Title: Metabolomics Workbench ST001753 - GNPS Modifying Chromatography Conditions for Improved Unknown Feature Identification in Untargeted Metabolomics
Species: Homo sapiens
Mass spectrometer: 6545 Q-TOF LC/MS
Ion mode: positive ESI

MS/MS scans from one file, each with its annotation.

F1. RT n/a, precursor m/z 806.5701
806.5676   968 (C46H81NO8P+ (precursor)), 184.0725   1000 (C5H15NO4P+)
Call: Lipid PC 38:6 (C46H80NO8P, [M+H]+); chains and positions are not fixed.

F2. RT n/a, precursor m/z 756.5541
756.5530   694 (C42H79NO8P+ (precursor)), 184.0728   1000 (C5H15NO4P+)
Call: C42H79NO8P+; most likely C42H78NO8P as [M+H]+. No structure assigned. Class: Glycerophospholipids.

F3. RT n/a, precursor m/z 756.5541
756.5511   772 (C42H79NO8P+ (precursor)), 184.0724   1000 (C5H15NO4P+)
Call: C42H79NO8P+; most likely C42H78NO8P as [M+H]+. No structure assigned. Class: Glycerophospholipids.

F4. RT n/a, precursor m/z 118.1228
118.1218   289 (C6H16NO+ (precursor)), 100.1125   369 (C6H14N+ (H2O lost)), 90.0909   42, 76.9338   40, 74.0967   261 (C4H12N+ (C2H4O lost)), 72.0811   771 (C4H10N+ (C2H6O lost)), 59.0736   398, 58.0653   367 (C3H8N+ (C3H8O lost)), 46.0652   75 (C2H8N+ (C4H8O lost)), 45.0342   531 (C2H5O+ (C4H11N lost)), 44.0501   1000 (C2H6N+ (C4H10O lost))
Call: Putatively N,N-Diethylethanolamine (C6H15NO, [M+H]+): CCN(CC)CCO. (Organonitrogen compounds)

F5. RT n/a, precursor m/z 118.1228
118.1224   271 (C6H16NO+ (precursor)), 100.1119   393 (C6H14N+ (H2O lost)), 74.0970   253 (C4H12N+ (C2H4O lost)), 72.0815   636 (C4H10N+ (C2H6O lost)), 59.0733   572, 58.0652   631 (C3H8N+ (C3H8O lost)), 46.0659   71 (C2H8N+ (C4H8O lost)), 45.0342   458 (C2H5O+ (C4H11N lost)), 44.0503   1000 (C2H6N+ (C4H10O lost))
Call: C6H15NO, seen as [M+H]+. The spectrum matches N,N-Diethylethanolamine, CCN(CC)CCO (MSI level 2). Belongs to Organic nitrogen compounds > Organonitrogen compounds.

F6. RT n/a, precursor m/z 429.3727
429.3703   568 (C29H49O2+ (precursor)), 275.2003   47 (C18H27O2+), 219.1378   70 (C14H19O2+), 205.1217   133 (C13H17O2+), 201.1233   43, 177.0912   64 (C11H13O2+), 175.1103   90 (C12H15O+), 165.0899   1000 (C10H13O2+), 163.1109   174 (C11H15O+), 149.0952   58 (C10H13O+), 95.0850   63 (C7H11+), 85.1007   75 (C6H13+), 71.0858   49 (C5H11+), 57.0707   107 (C4H9+)
Call: Composition C29H49O2+; not identified further. Class: Prenol lipids.

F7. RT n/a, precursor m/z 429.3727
429.3711   538 (C29H49O2+ (precursor)), 411.3610   45 (C29H47O+ (H2O lost)), 401.3417   51 (C27H45O2+ (C2H4 lost)), 219.1365   91 (C14H19O2+), 205.1214   110 (C13H17O2+), 191.1075   82, 177.0898   63 (C11H13O2+), 175.1105   65 (C12H15O+), 165.0903   1000 (C10H13O2+), 163.1105   185 (C11H15O+), 149.0954   48 (C10H13O+), 85.1019   94 (C6H13+), 71.0850   94 (C5H11+), 57.0700   129 (C4H9+)
Call: Composition C29H49O2+; not identified further. Class: Prenol lipids.

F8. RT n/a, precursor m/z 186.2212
186.2211   1000 (C12H28N+ (precursor)), 130.1585   317 (C8H20N+ (C4H8 lost)), 74.0963   226 (C4H12N+), 58.0726   30, 57.0698   446 (C4H9+), 41.0396   174
Call: Composition C12H28N+; not identified further. Class: Organonitrogen compounds.

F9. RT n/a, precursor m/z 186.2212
186.2206   1000 (C12H28N+ (precursor)), 130.1586   377 (C8H20N+ (C4H8 lost)), 128.1443   31, 74.0966   141 (C4H12N+), 57.0701   161 (C4H9+), 41.0389   180 (C3H5+)
Call: Composition C12H28N+; not identified further. Class: Organonitrogen compounds.

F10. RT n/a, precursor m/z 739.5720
739.5698   1000 (C40H81N2NaO6P+ (precursor)), 681.5004   49, 680.4964   324 (C37H72NNaO6P+ (C3H9N lost)), 556.5045   74, 146.9805   14, 86.0968   97 (C5H12N+)
Call: C40H81N2NaO6P+; most likely C40H81N2O6P as [M+Na]+. No structure assigned. Class: Sphingolipids.

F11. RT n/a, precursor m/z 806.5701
806.5666   1000 (C46H81NO8P+ (precursor)), 668.8724   50, 668.3758   40, 313.2367   42 (C18H33O4+), 184.0726   858 (C5H15NO4P+)
Call: Lipid: PC 38:6 (C46H80NO8P, [M+H]+).

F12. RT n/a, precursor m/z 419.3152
149.0224   666 (C8H5O3+), 85.1012   267 (C6H13+), 71.0857   1000 (C5H11+), 57.0700   486 (C4H9+), 43.0548   193 (C3H7+)
Call: Bis(3,5,5-trimethylhexyl) phthalate, C26H42O4, [M+H]+, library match (level 2). SMILES CC(CCOC(=O)c1ccccc1C(=O)OCCC(C)CC(C)(C)C)CC(C)(C)C Isomers are not excluded.

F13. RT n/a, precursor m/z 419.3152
149.0231   649 (C8H5O3+), 85.1011   497 (C6H13+), 71.0858   1000 (C5H11+), 57.0702   486 (C4H9+), 43.0548   136 (C3H7+)
Call: [M+H]+, C26H42O4, O(CCC(C)CC(C)(C)C)C(=O)c1ccccc1C(=O)OCCC(C)CC(C)(C)C, Bis(3,5,5-trimethylhexyl) phthalate [level 2] The isomer Maxacalcitol (C=C1C(=CC=C2CCCC3(C)C2CCC3C(C)OCCC(C)(C)O)CC(O)CC1O) fits about as well.

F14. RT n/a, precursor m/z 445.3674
445.3665   628 (C29H49O3+ (precursor)), 413.8026   343, 307.2986   432 (C21H39O+), 163.1470   452 (C12H19+), 139.0741   807 (C8H11O2+), 125.1301   394, 123.1150   537, 97.1006   420 (C7H13+), 83.0852   665 (C6H11+), 81.0701   622 (C6H9+), 71.0849   411 (C5H11+), 69.0701   1000 (C5H9+), 67.0548   363 (C5H7+), 57.0710   439
Call: Composition C29H49O3+; not identified further.
Structure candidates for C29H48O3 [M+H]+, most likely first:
- 6% CC(=CC(=O)c1c(C)c(O)c(C)c(C)c1O)CCCC(C)CCCC(C)CCCC(C)C
- 3% CC(=CCC1=C(C)C(=O)C2(C)OC2(C)C1=O)CCCC(C)CCCC(C)CCCC(C)C
- 3% Cc1c(C)c2c(c(C=O)c1O)CCC(C)(CCCC(C)CCCC(C)CCCC(C)C)O2
- 3% Cc1cc2c(c(C)c1O)C(=O)CC(C)(CCCC(C)CCCC(C)CCCCC(C)C)O2 (in silico)
- 85% not listed

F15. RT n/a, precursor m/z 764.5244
764.5244   100 (C43H75NO8P+ (precursor)), 624.5038   205, 623.5016   1000 (C41H67O4+), 44.0501   41 (C2H6N+)
Call: Lipid: PE 38:6 (C43H74NO8P, [M+H]+). Only the total of carbons and double bonds is known.

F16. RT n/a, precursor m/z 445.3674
445.3647   659 (C29H49O3+ (precursor)), 307.2976   626 (C21H39O+), 193.0815   476, 139.0748   1000 (C8H11O2+), 123.1139   294, 111.1174   302 (C8H15+), 97.1009   704 (C7H13+), 95.0846   380 (C7H11+), 90.9756   401, 85.1014   594 (C6H13+), 81.0696   374 (C6H9+), 69.0699   494 (C5H9+), 67.0545   453 (C5H7+), 57.0700   449 (C4H9+)
Call: Best ion formula, uncertain: C29H49O3+.

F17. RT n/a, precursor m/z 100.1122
100.1122   269 (C6H14N+ (precursor)), 83.0857   161 (C6H11+ (NH3 lost)), 82.0651   56, 72.0811   283 (C4H10N+ (C2H4 lost)), 71.9294   269, 58.0292   437, 56.0490   60 (C3H6N+ (C3H8 lost)), 55.9346   67, 55.0543   485 (C4H7+ (C2H7N lost)), 44.0501   1000 (C2H6N+ (C4H8 lost)), 43.0531   51, 41.0382   40 (C3H5+ (C3H9N lost))
Call: C6H14N+; most likely C6H13N as [M+H]+. No structure assigned.
Structure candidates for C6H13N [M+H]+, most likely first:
- 13% CC1CCCCN1
- 6% Cyclohexylamine, NC1CCCCC1
- 3% 2,5-dimethylpyrrolidine, CC1CCC(C)N1
- 78% not listed

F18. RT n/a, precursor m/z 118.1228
118.1229   300 (C6H16NO+ (precursor)), 100.1119   448 (C6H14N+ (H2O lost)), 74.0969   268 (C4H12N+ (C2H4O lost)), 72.9377   48, 72.0808   520 (C4H10N+ (C2H6O lost)), 59.0736   585, 58.0657   493 (C3H8N+ (C3H8O lost)), 46.0669   59, 45.0341   399 (C2H5O+ (C4H11N lost)), 44.0501   1000 (C2H6N+ (C4H10O lost))
Call: Neutral formula C6H15NO ([M+H]+); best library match N,N-Diethylethanolamine, SMILES CCN(CC)CCO. Belongs to Organonitrogen compounds.

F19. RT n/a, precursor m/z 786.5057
786.5024   1000 (C43H74NNaO8P+ (precursor)), 744.4572   14 (C40H68NNaO8P+ (C3H6 lost)), 743.4601   115 (C41H69NaO8P+ (C2H5N lost)), 663.4810   9, 646.4834   16, 645.4815   103, 631.8773   8, 623.5053   16 (C41H67O4+), 568.3129   7 (C31H48NNaO5P+), 487.2217   8 (C25H37NaO6P+), 277.2108   8, 184.0749   10 (C12H10NO+), 164.0073   53 (C2H8NNaO4P+), 120.9662   9
Call: Composition C43H74NNaO8P+; not identified further. Class: Glycerophospholipids.

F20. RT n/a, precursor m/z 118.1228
118.1222   449 (C6H16NO+ (precursor)), 100.1120   719 (C6H14N+ (H2O lost)), 90.0906   50, 74.0965   210 (C4H12N+ (C2H4O lost)), 72.0812   886 (C4H10N+ (C2H6O lost)), 59.0734   675, 58.0652   634 (C3H8N+ (C3H8O lost)), 46.0648   50 (C2H8N+ (C4H8O lost)), 45.0341   487 (C2H5O+ (C4H11N lost)), 44.0500   1000 (C2H6N+ (C4H10O lost))
Call: C6H15NO, seen as [M+H]+. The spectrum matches N,N-Diethylethanolamine, CCN(CC)CCO (MSI level 2). Class: Organic nitrogen compounds > Organonitrogen compounds.

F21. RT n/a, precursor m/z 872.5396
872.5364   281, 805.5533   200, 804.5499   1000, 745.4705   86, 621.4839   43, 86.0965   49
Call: Unassigned.

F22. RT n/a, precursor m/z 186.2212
186.2213   1000 (C12H28N+ (precursor)), 130.1592   372 (C8H20N+ (piece *N(CCCC)CCCC)), 128.1441   23 (C8H18N+ (piece *N(CCCC)CCCC)), 98.9933   25, 86.0962   48 (C5H12N+), 74.0967   210 (C4H12N+), 72.0801   31 (C4H10N+), 57.0702   271 (C4H9+ (piece *CCCC)), 41.0392   102
Call: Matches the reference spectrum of Tributylamine. Formula C12H27N, ion [M+H]+, structure CCCCN(CCCC)CCCC.

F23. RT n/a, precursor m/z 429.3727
429.3716   519 (C29H49O2+ (precursor)), 219.1388   54 (C14H19O2+), 205.1211   284 (C13H17O2+), 191.1075   61, 177.0909   82 (C11H13O2+), 175.1109   76 (C12H15O+), 165.0904   1000 (C10H13O2+), 163.1107   221 (C11H15O+), 149.0951   67 (C10H13O+), 85.1013   125 (C6H13+), 83.0854   54 (C6H11+), 81.0694   77 (C6H9+), 57.0695   221 (C4H9+), 43.0548   93 (C3H7+)
Call: Composition C29H49O2+; not identified further. Class: Prenol lipids.

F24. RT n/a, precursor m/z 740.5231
740.5162   138 (C41H75NO8P+ (precursor)), 600.5051   174, 599.5024   1000 (C39H67O4+), 313.2726   109 (C19H37O3+)
Call: PE 36:4, C41H74NO8P, [M+H]+; phosphatidylethanolamine by its class-specific fragments. Sum composition; the individual chains are not resolved.

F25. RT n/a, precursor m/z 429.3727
429.3726   482 (C29H49O2+ (precursor)), 303.2293   78 (C20H31O2+), 219.1346   76, 205.1215   70 (C13H17O2+), 191.1045   74, 177.0905   168 (C11H13O2+), 165.0899   1000 (C10H13O2+), 163.1101   348, 149.0959   76 (C10H13O+), 109.0998   106, 81.0692   78 (C6H9+), 71.0858   127 (C5H11+), 69.0711   65, 57.0706   166 (C4H9+)
Call: Composition C29H49O2+; not identified further. Class: Prenol lipids.
Structure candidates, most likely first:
- 12% Cc1c(C)c2c(c(C)c1O)C=CC(C)(CCCC(C)CCCC(C)CCCC(C)C)O2 as [M+H]+
- 9% Tocopherylquinone, CC1=C(C)C(=O)C(CCC(C)(O)CCCC(C)CCCC(C)CCCC(C)C)=C(C)C1=O as [M+H-H2O]+
- 4% Cc1c(C)c2c(c(C)c1O)CCC(C)(CCCC(C)CCCC(C)CCCC(C)(C)O)O2 as [M+H-H2O]+
- 3% 13-hydroxy-alpha-tocopherol, Cc1c(C)c2c(c(C)c1O)CCC(C)(CCCC(C)CCCC(C)CCCC(C)CO)O2 as [M+H-H2O]+
- 72% not listed

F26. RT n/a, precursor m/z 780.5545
780.5510   1000 (C42H80NNaO8P+ (precursor)), 722.4794   24, 721.4757   123 (C39H71NaO8P+ (C3H9N lost)), 597.4824   56, 575.5022   19, 184.0720   9, 146.9814   58 (C2H5NaO4P+), 86.0964   44 (C5H12N+)
Call: C42H80NNaO8P+; most likely C42H80NO8P as [M+Na]+. No structure assigned. Class: Glycerophospholipids.

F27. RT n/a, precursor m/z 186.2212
186.2212   1000 (C12H28N+ (precursor)), 143.1219   44, 130.1586   599 (C8H20N+ (C4H8 lost)), 128.1404   54, 112.9926   30, 110.9678   32, 74.0966   265 (C4H12N+), 72.0811   31 (C4H10N+), 57.0698   559 (C4H9+), 41.0386   145 (C3H5+)
Call: Composition C12H28N+; not identified further. Class: Organonitrogen compounds.

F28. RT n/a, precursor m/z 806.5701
806.5693   1000 (C46H81NO8P+ (precursor)), 184.0732   818 (C5H15NO4P+)
Call: Lipid PC 38:6 (C46H80NO8P, [M+H]+); chains and positions are not fixed.

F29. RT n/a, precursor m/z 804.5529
804.5516   1000 (C44H80NNaO8P+ (precursor)), 746.4802   21, 745.4777   127 (C41H71NaO8P+ (C3H9N lost)), 622.4893   8, 621.4831   67, 599.5021   5, 146.9818   24 (C2H5NaO4P+), 86.0965   31 (C5H12N+)
Call: Composition C44H80NNaO8P+; not identified further. Class: Glycerophospholipids.

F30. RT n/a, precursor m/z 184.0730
156.8856   51, 124.9992   680 (C2H6O4P+ (C3H9N lost)), 98.9837   192 (H4O4P+ (C5H11N lost)), 86.0963   1000 (C5H12N+ (H3PO4 lost)), 71.0733   95, 60.0804   168 (C3H10N+), 45.0340   138 (C2H5O+)
Call: Composition C5H15NO4P+; not identified further.

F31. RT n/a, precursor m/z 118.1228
118.1228   510 (C6H16NO+ (precursor)), 100.1121   712 (C6H14N+ (H2O lost)), 90.0916   63, 87.9348   61, 85.9372   81, 76.9323   87, 74.0967   290 (C4H12N+ (C2H4O lost)), 72.0811   1000 (C4H10N+ (C2H6O lost)), 71.9296   68, 59.9296   84, 59.0728   290, 58.0655   483 (C3H8N+ (C3H8O lost)), 45.0341   736 (C2H5O+ (C4H11N lost)), 44.0496   781 (C2H6N+ (C4H10O lost))
Call: [M+H]+ of N,N-Diethylethanolamine (C6H15NO); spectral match. CCN(CC)CCO. Belongs to Organic nitrogen compounds / Organonitrogen compounds.

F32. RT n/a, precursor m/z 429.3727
429.3723   401 (C29H49O2+ (precursor)), 401.3385   45 (C27H45O2+ (C2H4 lost)), 289.2147   58 (C19H29O2+), 233.1537   57 (C15H21O2+), 219.1373   83 (C14H19O2+), 205.1225   99 (C13H17O2+), 191.1072   100 (C12H15O2+), 177.0916   101 (C11H13O2+), 175.1115   59 (C12H15O+), 165.0906   1000 (C10H13O2+), 163.1110   157 (C11H15O+), 85.1012   42 (C6H13+), 71.0858   100 (C5H11+), 57.0703   90 (C4H9+)
Call: Composition C29H49O2+; not identified further. Class: Prenol lipids.

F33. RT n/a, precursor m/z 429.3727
429.3715   581 (C29H49O2+ (precursor)), 233.1525   55 (C15H21O2+), 219.1362   124 (C14H19O2+), 205.1216   122 (C13H17O2+), 201.1252   66, 191.1053   106 (C12H15O2+), 177.0917   54 (C11H13O2+), 165.0905   1000 (C10H13O2+), 163.1110   172 (C11H15O+), 149.0958   85 (C10H13O+), 111.1182   55, 97.1006   57 (C7H13+), 71.0859   155 (C5H11+), 57.0698   199 (C4H9+)
Call: Composition C29H49O2+; not identified further. Class: Prenol lipids.
